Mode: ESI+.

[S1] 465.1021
{61.0290, 2} (C2H5O2+)
{69.0341, 5} (C4H5O+)
{81.0341, 2} (C5H5O+)
{85.0289, 12} (C4H5O2+)
{97.0288, 5} (C5H5O2+)
{109.0285, 2} (C6H5O2+)
{137.0231, 7} (C7H5O3+)
{153.0179, 7} (C7H5O4+)
{165.0182, 3} (C8H5O4+)
{201.0545, 3} (C12H9O3+)
{229.0490, 8} (C13H9O4+)
{257.0437, 5} (C14H9O5+)
{285.0384, 2} (C15H9O6+)
{303.0491, 100} (C15H11O7+)
Assignment: Neutral formula C21H20O12 ([M+H]+); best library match Hyperoside, SMILES c1cc(-c2oc3cc(O)cc(O)c3c(=O)c2OC2OC(CO)C(O)C(O)C2O)cc(O)c1O. The spectrum does not separate it from Isoquercitroside (O=c1c(OC2OC(C(O)CO)C(O)C2O)c(-c2ccc(O)c(O)c2)oc2cc(O)cc(O)c12). Collision energy 27.5.

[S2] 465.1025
{57.0343, 3}
{69.0341, 7} (C4H5O+)
{73.0290, 15} (C3H5O2+)
{81.0704, 3}
{85.0289, 12} (C4H5O2+)
{87.0446, 5}
{93.0703, 3}
{95.0858, 2}
{97.0288, 5} (C5H5O2+)
{107.0857, 3}
{115.0391, 2}
{133.0493, 3}
{135.1165, 2}
{137.0231, 4} (C7H5O3+)
{151.0386, 3}
{153.0180, 24} (C7H5O4+)
{229.0484, 4}
{257.0439, 2} (C14H9O5+)
{285.1215, 2}
{303.0494, 100} (C15H11O7+)
Assignment: C21H20O12, [M+H]+: Hyperoside or an isomer (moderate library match). O=c1c(OC2OC(CO)C(O)C(O)C2O)c(-c2ccc(O)c(O)c2)oc2cc(O)cc(O)c12 Ambiguous: Isoquercitroside (O=c1c(OC2OC(C(O)CO)C(O)C2O)c(-c2ccc(O)c(O)c2)oc2cc(O)cc(O)c12) fits too. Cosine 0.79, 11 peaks. Collision energy 27.5.

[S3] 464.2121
{57.0342, 6} (C3H5O+)
{85.0289, 15} (C4H5O2+)
{91.0545, 15} (C7H7+)
{105.0702, 28} (C8H9+)
{107.0494, 12} (C7H7O+)
{109.0651, 6} (C7H9O+)
{119.0492, 29} (C8H7O+)
{121.0648, 11} (C8H9O+)
{123.0441, 14} (C7H7O2+)
{133.0647, 28} (C9H9O+)
{135.0441, 6} (C8H7O2+)
{140.0465, 10} (C7H8O3+•)
{147.0442, 8} (C9H7O2+)
{149.0596, 20} (C9H9O2+)
{151.0751, 16} (C9H11O2+)
{153.0545, 73} (C8H9O3+)
{161.0595, 41} (C10H9O2+)
{163.0388, 7} (C9H7O3+)
{167.0699, 20} (C9H11O3+)
{168.0779, 100} (C9H12O3+•)
{178.0626, 11} (C10H10O3+•)
{179.0699, 8} (C10H11O3+)
{193.0858, 48} (C11H13O3+)
{196.0729, 81} (C10H12O4+•)
{209.0808, 8} (C11H13O4+)
{211.0963, 72} (C11H15O4+)
{267.1213, 9}
{285.1326, 53} (C14H21O6+)
Assignment: Ion C20H34NO11+, likely [M+NH4]+ of C20H30O11; structure open. Estimated probability 0.98. Collision energy 27.5.

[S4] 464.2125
{57.0343, 100} (C3H5O+)
{67.0548, 7} (C5H7+)
{69.0341, 7} (C4H5O+)
{71.0498, 6} (C4H7O+)
{79.0547, 5} (C6H7+)
{81.0340, 9} (C5H5O+)
{85.0288, 17} (C4H5O2+)
{93.0703, 9} (C7H9+)
{95.0494, 8} (C6H7O+)
{95.0859, 5} (C7H11+)
{97.0286, 5} (C5H5O2+)
{97.0652, 6} (C6H9O+)
{105.0701, 6} (C8H9+)
{107.0857, 7} (C8H11+)
{109.0652, 5} (C7H9O+)
{121.1013, 7} (C9H13+)
{123.0438, 6} (C7H7O2+)
{135.0801, 5} (C9H11O+)
{137.0597, 7} (C8H9O2+)
{153.0547, 5} (C8H9O3+)
{163.1115, 6} (C11H15O+)
{167.0336, 52} (C8H7O4+)
{196.0731, 15} (C10H12O4+•)
{211.0962, 76} (C11H15O4+)
{249.1482, 8} (C15H21O3+)
{267.1588, 16} (C15H23O4+)
{285.1330, 56} (C14H21O6+)
{303.0495, 13}
Assignment: Tentative composition C20H34NO11+. Estimated probability 0.66. Collision energy 27.5.

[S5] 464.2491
{67.0549, 12} (C5H7+)
{69.0341, 18} (C4H5O+)
{71.0497, 18} (C4H7O+)
{79.0546, 12} (C6H7+)
{81.0703, 23} (C6H9+)
{85.0288, 28} (C4H5O2+)
{91.0544, 19} (C7H7+)
{93.0702, 100} (C7H9+)
{95.0858, 21} (C7H11+)
{97.0287, 15} (C5H5O2+)
{105.0701, 17} (C8H9+)
{107.0857, 66} (C8H11+)
{109.0650, 16} (C7H9O+)
{109.1014, 10} (C8H13+)
{111.0808, 21} (C7H11O+)
{119.0857, 18} (C9H11+)
{121.0646, 12} (C8H9O+)
{121.1011, 22} (C9H13+)
{133.1012, 12} (C10H13+)
{135.1168, 65} (C10H15+)
{147.1167, 26} (C11H15+)
{153.0179, 16} (C7H5O4+)
{249.1481, 26} (C15H21O3+)
{267.1009, 28}
{267.1583, 51} (C15H23O4+)
{303.0851, 11}
{317.0655, 19}
{318.0683, 43}
Assignment: Ion C21H38NO10+, likely [M+NH4]+ of C21H34O10; structure open. Estimated probability 0.99. Collision energy 27.5.

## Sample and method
Study organism: Cercis glabra
Acquired on: Q Exactive
Study: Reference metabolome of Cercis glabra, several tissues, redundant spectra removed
